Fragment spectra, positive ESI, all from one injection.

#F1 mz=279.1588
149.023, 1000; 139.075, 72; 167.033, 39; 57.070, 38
C16H23O4+; most likely C16H22O4 as [M+H]+. No structure assigned. Elutes at 9.7 min.
Fragment ions: 139.075 = C8H11O2+; 149.023 = C8H5O3+
Chance of each structure for C16H22O4 [M+H]+: Diisobutyl phthalate, CC(C)COC(=O)c1ccccc1C(=O)OCC(C)C 0.30; Dibutyl phthalate, CCCCOC(=O)c1ccccc1C(=O)OCCCC 0.09; Octyl hydrogen phthalate, CCCCCCCCOC(=O)c1ccccc1C(=O)O 0.07; not listed 0.54

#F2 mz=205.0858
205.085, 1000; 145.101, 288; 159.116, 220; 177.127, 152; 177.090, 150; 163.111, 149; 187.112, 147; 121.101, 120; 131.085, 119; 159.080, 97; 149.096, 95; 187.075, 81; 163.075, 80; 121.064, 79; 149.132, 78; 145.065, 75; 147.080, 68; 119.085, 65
Composition C12H13O3+; not identified further. Elutes at 9.7 min.
Fragment ions: 119.085 = C9H11+ (C3H2O3 lost); 121.064 = C8H9O+ (C4H4O2 lost); 121.101 = C9H13+ (C3O3 lost); 131.085 = C10H11+ (C2H2O3 lost); 145.065 = C10H9O+ (C2H4O2 lost); 147.080 = C10H11O+ (C2H2O2 lost); 149.096 = C10H13O+ (C2O2 lost); 159.080 = C11H11O+ (CH2O2 lost); 163.075 = C10H11O2+ (C2H2O lost); 177.090 = C11H13O2+ (CO lost); 187.075 = C12H11O2+ (H2O lost); 205.085 = precursor

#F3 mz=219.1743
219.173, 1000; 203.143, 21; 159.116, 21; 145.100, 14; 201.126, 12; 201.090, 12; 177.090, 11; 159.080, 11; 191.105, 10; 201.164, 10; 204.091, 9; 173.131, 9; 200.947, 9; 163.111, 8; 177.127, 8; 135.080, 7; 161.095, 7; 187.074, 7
Composition C15H23O+; not identified further. Elutes at 9.7 min.
Fragment ions: 135.080 = C9H11O+ (C6H12 lost); 145.100 = C11H13+ (C4H10O lost); 159.116 = C12H15+ (C3H8O lost); 161.095 = C11H13O+ (C4H10 lost); 163.111 = C11H15O+ (C4H8 lost); 173.131 = C13H17+ (C2H6O lost); 177.127 = C12H17O+ (C3H6 lost); 203.143 = C14H19O+ (CH4 lost); 219.173 = precursor

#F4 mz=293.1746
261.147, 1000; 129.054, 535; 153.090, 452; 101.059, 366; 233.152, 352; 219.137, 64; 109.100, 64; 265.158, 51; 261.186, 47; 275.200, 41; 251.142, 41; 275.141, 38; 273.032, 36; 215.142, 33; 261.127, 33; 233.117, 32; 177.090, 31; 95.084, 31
C17H25O4+; most likely C17H24O4 as [M+H]+. No structure assigned. Elutes at 9.8 min.
Fragment ions: 101.059 = C5H9O2+; 109.100 = C8H13+; 129.054 = C6H9O3+; 153.090 = C9H13O2+; 219.137 = C14H19O2+ (C3H6O2 lost); 233.152 = C15H21O2+ (C2H4O2 lost); 261.147 = C16H21O3+ (CH4O lost)
Chance of each structure for C17H24O4 [M+H]+: COC(=O)CCCC(=O)c1cc(C(C)C)c(OC)cc1C 0.11; methyl 5-(4-ethoxy-2,3,6-trimethylphenyl)-5-oxopentanoate, CCOc1cc(C)c(C(=O)CCCC(=O)OC)c(C)c1C 0.06; not listed 0.83

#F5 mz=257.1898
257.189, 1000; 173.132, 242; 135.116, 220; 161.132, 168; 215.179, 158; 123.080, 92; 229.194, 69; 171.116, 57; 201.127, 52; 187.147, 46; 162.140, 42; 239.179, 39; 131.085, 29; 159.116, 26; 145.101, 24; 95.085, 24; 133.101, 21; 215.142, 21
Composition C18H25O+; not identified further. Elutes at 9.8 min.
Fragment ions: 95.085 = C7H11+; 123.080 = C8H11O+; 131.085 = C10H11+; 133.101 = C10H13+; 135.116 = C10H15+; 145.101 = C11H13+; 159.116 = C12H15+ (C6H10O lost); 161.132 = C12H17+ (C6H8O lost); 162.140 = C12H18+•; 171.116 = C13H15+ (C5H10O lost); 173.132 = C13H17+ (C5H8O lost); 187.147 = C14H19+ (C4H6O lost); 201.127 = C14H17O+ (C4H8 lost); 215.142 = C15H19O+ (C3H6 lost); 215.179 = C16H23+ (C2H2O lost); 229.194 = C17H25+ (CO lost); 239.179 = C18H23+ (H2O lost); 257.189 = precursor

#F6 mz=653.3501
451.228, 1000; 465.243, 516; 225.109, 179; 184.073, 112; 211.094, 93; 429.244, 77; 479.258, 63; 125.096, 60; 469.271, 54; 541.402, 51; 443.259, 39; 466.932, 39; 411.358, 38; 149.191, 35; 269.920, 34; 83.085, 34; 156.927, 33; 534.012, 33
C32H54NaO12+; most likely C32H54O12 as [M+Na]+. No structure assigned. Elutes at 10.1 min.
Fragment ions: 125.096 = C8H13O+; 184.073 = C9H12O4+•; 211.094 = C9H16NaO4+; 225.109 = C10H18NaO4+; 429.244 = C20H38NaO8+; 451.228 = C22H36NaO8+; 465.243 = C23H38NaO8+

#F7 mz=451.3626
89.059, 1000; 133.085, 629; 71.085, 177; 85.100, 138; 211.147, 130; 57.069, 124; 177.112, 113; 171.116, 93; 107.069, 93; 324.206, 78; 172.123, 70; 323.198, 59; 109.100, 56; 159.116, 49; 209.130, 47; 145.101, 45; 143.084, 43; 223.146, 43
C24H51O7+; most likely C24H50O7 as [M+H]+. No structure assigned. Elutes at 10.1 min.
Fragment ions: 57.069 = C4H9+; 71.085 = C5H11+; 85.100 = C6H13+; 107.069 = C4H11O3+; 109.100 = C8H13+; 143.084 = C11H11+; 145.101 = C11H13+; 159.116 = C12H15+; 171.116 = C13H15+; 211.147 = C16H19+
Chance of each structure for C24H50O7 [M+H]+: Hexaethylene glycol monododecyl ether, CCCCCCCCCCCCOCCOCCOCCOCCOCCOCCO 0.46; CCCCCCCCCCCCC(O)COCCOCCOCCOCCOCCO 0.03; not listed 0.51

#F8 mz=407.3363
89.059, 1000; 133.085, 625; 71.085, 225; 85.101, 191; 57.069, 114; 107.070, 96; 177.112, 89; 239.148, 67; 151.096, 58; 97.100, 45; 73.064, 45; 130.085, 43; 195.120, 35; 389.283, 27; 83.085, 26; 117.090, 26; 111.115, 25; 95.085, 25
Level 2: Laureth-5 | C22H46O6 | [M+H]+ | CCCCCCCCCCCCOCCOCCOCCOCCOCCO The spectrum does not place double bonds or branches. Elutes at 10.2 min.
Fragment ions: 57.069 = C4H9+; 71.085 = C5H11+; 73.064 = C4H9O+; 83.085 = C6H11+; 85.101 = C6H13+; 97.100 = C7H13+; 111.115 = C8H15+; 117.090 = C6H13O2+; 151.096 = C6H15O4+; 239.148 = C10H23O6+

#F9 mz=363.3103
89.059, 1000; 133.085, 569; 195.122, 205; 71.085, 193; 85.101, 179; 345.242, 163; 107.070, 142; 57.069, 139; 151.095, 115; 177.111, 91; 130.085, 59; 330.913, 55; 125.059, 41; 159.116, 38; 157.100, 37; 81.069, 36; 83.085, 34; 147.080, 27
Formula C20H42O5, ion [M+H]+. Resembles 3,6,9,12-Tetraoxatetracosan-1-ol (C(CCCCCCC)CCCCOCCOCCOCCOCCO) but not peak for peak; possibly an isomer. The spectrum does not place double bonds or branches. Elutes at 10.2 min.
Fragment ions: 57.069 = C4H9+; 71.085 = C5H11+; 83.085 = C6H11+; 85.101 = C6H13+; 107.070 = C4H11O3+; 151.095 = C6H15O4+; 195.122 = C8H19O5+

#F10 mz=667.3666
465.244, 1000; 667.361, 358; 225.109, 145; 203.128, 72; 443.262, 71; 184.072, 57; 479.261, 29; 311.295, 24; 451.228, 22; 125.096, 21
C33H56NaO12+; most likely C33H56O12 as [M+Na]+. No structure assigned. Elutes at 10.3 min.
Fragment ions: 203.128 = C10H19O4+; 225.109 = C10H18NaO4+; 443.262 = C23H39O8+; 465.244 = C23H38NaO8+; 667.361 = precursor
Chance of each structure for C33H56O12 [M+Na]+: COC(=O)CCCCCCCC(=O)OCC(COC(=O)CCCCCCCC(=O)OC)OC(=O)CCCCCCCC(=O)OC (in silico) 0.20; not listed 0.80

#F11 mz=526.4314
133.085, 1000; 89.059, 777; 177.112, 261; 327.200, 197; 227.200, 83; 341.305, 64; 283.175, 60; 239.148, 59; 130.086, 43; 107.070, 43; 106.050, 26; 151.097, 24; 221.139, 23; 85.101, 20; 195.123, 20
C27H60NO8+; most likely C27H56O8 as [M+NH4]+. No structure assigned. Likely class: Organooxygen compounds. Elutes at 10.4 min.
Fragment ions: 107.070 = C4H11O3+; 227.200 = C14H27O2+; 239.148 = C10H23O6+; 283.175 = C12H27O7+; 327.200 = C14H31O8+
Chance of each structure for C27H56O8 [M+NH4]+: CCCCCCCCCCCCCOCCOCCOCCOCCOCCOCCOCCO 0.19; CCCCCCCCCCCC(C)OCCOCCOCCOCCOCCOCCOCCO (in silico) 0.10; not listed 0.71

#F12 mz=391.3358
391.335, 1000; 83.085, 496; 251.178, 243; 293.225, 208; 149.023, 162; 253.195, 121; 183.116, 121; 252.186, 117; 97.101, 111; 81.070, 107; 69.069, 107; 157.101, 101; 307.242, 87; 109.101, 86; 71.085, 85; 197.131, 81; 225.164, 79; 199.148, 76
Composition C29H43+; not identified further. Elutes at 10.4 min.
Fragment ions: 69.069 = C5H9+; 71.085 = C5H11+; 81.070 = C6H9+; 83.085 = C6H11+; 97.101 = C7H13+; 109.101 = C8H13+; 157.101 = C12H13+; 183.116 = C14H15+; 197.131 = C15H17+; 199.148 = C15H19+; 225.164 = C17H21+; 251.178 = C19H23+; 252.186 = C19H24+•; 253.195 = C19H25+; 293.225 = C22H29+ (C7H14 lost); 391.335 = precursor
Chance of each structure for C29H46O2 [M+H-2H2O]+: CCC(C=CC(C)C1CC=C2C3=C(CCC21C)C1(C)CCC(O)CC1(O)CC3)C(C)C 0.10; not listed 0.90

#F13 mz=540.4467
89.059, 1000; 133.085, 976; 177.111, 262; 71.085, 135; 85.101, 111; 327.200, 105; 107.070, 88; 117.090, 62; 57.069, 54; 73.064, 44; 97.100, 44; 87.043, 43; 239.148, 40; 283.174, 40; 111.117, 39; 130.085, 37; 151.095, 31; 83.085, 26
C28H62NO8+; most likely C28H58O8 as [M+NH4]+. No structure assigned. Elutes at 10.7 min.
Fragment ions: 57.069 = C4H9+; 71.085 = C5H11+; 73.064 = C4H9O+; 85.101 = C6H13+; 87.043 = C4H7O2+; 97.100 = C7H13+; 107.070 = C4H11O3+; 117.090 = C6H13O2+; 239.148 = C10H23O6+; 283.174 = C12H27O7+; 327.200 = C14H31O8+
Chance of each structure for C28H58O8 [M+NH4]+: CCCCCCCCCCCCCCOCCOCCOCCOCCOCCOCCOCCO 0.53; not listed 0.47

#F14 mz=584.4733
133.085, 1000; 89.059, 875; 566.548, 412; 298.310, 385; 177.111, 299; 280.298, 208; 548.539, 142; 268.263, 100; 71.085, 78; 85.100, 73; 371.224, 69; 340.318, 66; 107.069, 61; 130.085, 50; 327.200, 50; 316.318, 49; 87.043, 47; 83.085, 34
Composition C30H66NO9+; not identified further. Elutes at 10.7 min.
Fragment ions: 71.085 = C5H11+; 85.100 = C6H13+; 87.043 = C4H7O2+; 89.059 = C4H9O2+; 107.069 = C4H11O3+; 133.085 = C6H13O3+; 177.111 = C8H17O4+; 268.263 = C17H34NO+; 280.298 = C19H38N+; 298.310 = C19H40NO+; 327.200 = C14H31O8+

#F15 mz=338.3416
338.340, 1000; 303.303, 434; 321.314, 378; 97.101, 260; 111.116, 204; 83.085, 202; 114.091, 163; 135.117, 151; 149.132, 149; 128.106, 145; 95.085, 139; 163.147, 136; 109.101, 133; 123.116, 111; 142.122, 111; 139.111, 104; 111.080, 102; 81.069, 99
Lipid FA 22:1 amide (C22H43NO, [M+H]+), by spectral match. The chain is known only by its carbons and double bonds. Elutes at 10.9 min.
Fragment ions: 81.069 = C6H9+; 83.085 = C6H11+; 95.085 = C7H11+; 97.101 = C7H13+; 109.101 = C8H13+; 111.080 = C7H11O+; 111.116 = C8H15+; 114.091 = C6H12NO+; 123.116 = C9H15+; 128.106 = C7H14NO+; 135.117 = C10H15+; 139.111 = C9H15O+; 142.122 = C8H16NO+; 149.132 = C11H17+; 163.147 = C12H19+; 303.303 = C22H39+ (H2O + NH3 lost); 321.314 = C22H41O+ (NH3 lost); 338.340 = precursor

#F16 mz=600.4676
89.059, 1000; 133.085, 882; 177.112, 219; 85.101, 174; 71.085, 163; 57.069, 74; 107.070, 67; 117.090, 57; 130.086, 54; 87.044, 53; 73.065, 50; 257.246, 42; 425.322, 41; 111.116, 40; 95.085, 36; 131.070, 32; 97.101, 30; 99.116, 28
Composition C30H66NO10+; not identified further. Elutes at 11.1 min.
Fragment ions: 57.069 = C4H9+; 71.085 = C5H11+; 73.065 = C4H9O+; 85.101 = C6H13+; 87.044 = C4H7O2+; 89.059 = C4H9O2+; 107.070 = C4H11O3+; 117.090 = C6H13O2+; 133.085 = C6H13O3+; 177.112 = C8H17O4+; 257.246 = C16H33O2+

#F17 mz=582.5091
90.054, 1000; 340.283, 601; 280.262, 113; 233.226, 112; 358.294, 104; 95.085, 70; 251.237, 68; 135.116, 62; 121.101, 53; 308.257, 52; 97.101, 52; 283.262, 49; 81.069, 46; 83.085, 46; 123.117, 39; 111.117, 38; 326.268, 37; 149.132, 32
Composition C35H68NO5+; not identified further. Likely class: Carboxylic acids and derivatives. Elutes at 11.1 min.
Fragment ions: 81.069 = C6H9+; 83.085 = C6H11+; 90.054 = C3H8NO2+; 95.085 = C7H11+; 97.101 = C7H13+; 121.101 = C9H13+; 135.116 = C10H15+; 233.226 = C17H29+; 251.237 = C17H31O+; 280.262 = C18H34NO+; 283.262 = C18H35O2+; 308.257 = C19H34NO2+; 340.283 = C20H38NO3+; 358.294 = C20H40NO4+

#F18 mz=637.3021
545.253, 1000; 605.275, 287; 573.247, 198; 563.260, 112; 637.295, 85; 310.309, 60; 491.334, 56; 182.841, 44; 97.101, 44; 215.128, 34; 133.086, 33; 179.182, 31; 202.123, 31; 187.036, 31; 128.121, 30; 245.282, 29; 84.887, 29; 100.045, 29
C37H41N4O6+; most likely C37H40N4O6 as [M+H]+. No structure assigned. Elutes at 11.2 min.
Fragment ions: 97.101 = C7H13+; 545.253 = C34H33N4O3+ (C3H8O3 lost); 573.247 = C35H33N4O4+ (C2H8O2 lost); 605.275 = C36H37N4O5+ (CH4O lost); 637.295 = precursor
Chance of each structure for C37H40N4O6 [M+H]+: C=Cc1c(C)c2cc3nc(c(CC(=O)OC)c4nc(cc5[nH]c(cc1[nH]2)c(C)c5CC)C(C)=C4C(=O)OC)C(=CCC(=O)OC)C3C 0.30; C=Cc1c2[nH]c(c1C)C=C1NC(=C3c4[nH]c(c(C)c4C(=O)C3C(=O)OC)C=c3[nH]c(c(C=O)c3CC)=C2)C(CCC(=O)OCC)C1C 0.04; C=Cc1cc2cc3[nH]c(cc4nc(cc5nc(cc1[nH]2)C(C)=C5CCC(=O)OC)C(CCC(=O)OC)=C4C)c(C)c3CCC(=O)OC 0.03; C=Cc1c(C)c2cc3nc(c(CCC(=O)OC)c4nc(cc5[nH]c(cc1[nH]2)c(C)c5CC)C(C)=C4C(=O)OC)C(CCC(=O)O)=C3C 0.03; not listed 0.60

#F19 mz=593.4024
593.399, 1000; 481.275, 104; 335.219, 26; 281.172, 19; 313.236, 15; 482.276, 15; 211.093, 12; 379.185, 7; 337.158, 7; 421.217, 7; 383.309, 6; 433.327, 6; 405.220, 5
C32H58NaO8+; most likely C32H58O8 as [M+Na]+. No structure assigned. Elutes at 11.3 min.
Fragment ions: 211.093 = C9H16NaO4+; 281.172 = C14H26NaO4+; 313.236 = C18H33O4+; 421.217 = C21H34NaO7+; 433.327 = C25H46NaO4+; 481.275 = C24H42NaO8+; 593.399 = precursor

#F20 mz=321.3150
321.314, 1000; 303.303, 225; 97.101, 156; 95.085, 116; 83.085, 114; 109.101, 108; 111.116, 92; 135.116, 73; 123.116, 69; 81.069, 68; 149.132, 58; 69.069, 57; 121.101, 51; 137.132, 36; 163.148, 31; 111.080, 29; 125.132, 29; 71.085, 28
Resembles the [M+H-H2O]+ spectrum of FA 18:1 (m/z 265.2526); the precursor differs by +C4H8. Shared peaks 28, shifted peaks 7. That gives C22H41O+. Reads as C4H8 more (longer chain). Elutes at 11.5 min.
Fragment ions: 69.069 = C5H9+; 71.085 = C5H11+; 81.069 = C6H9+; 83.085 = C6H11+; 95.085 = C7H11+; 97.101 = C7H13+; 109.101 = C8H13+; 111.080 = C7H11O+; 111.116 = C8H15+; 121.101 = C9H13+; 123.116 = C9H15+; 125.132 = C9H17+; 135.116 = C10H15+; 137.132 = C10H17+; 149.132 = C11H17+; 163.148 = C12H19+; 303.303 = C22H39+ (H2O lost); 321.314 = precursor

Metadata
Source given for the study: environmental samples
Acquired on: LTQ Orbitrap Elite
Study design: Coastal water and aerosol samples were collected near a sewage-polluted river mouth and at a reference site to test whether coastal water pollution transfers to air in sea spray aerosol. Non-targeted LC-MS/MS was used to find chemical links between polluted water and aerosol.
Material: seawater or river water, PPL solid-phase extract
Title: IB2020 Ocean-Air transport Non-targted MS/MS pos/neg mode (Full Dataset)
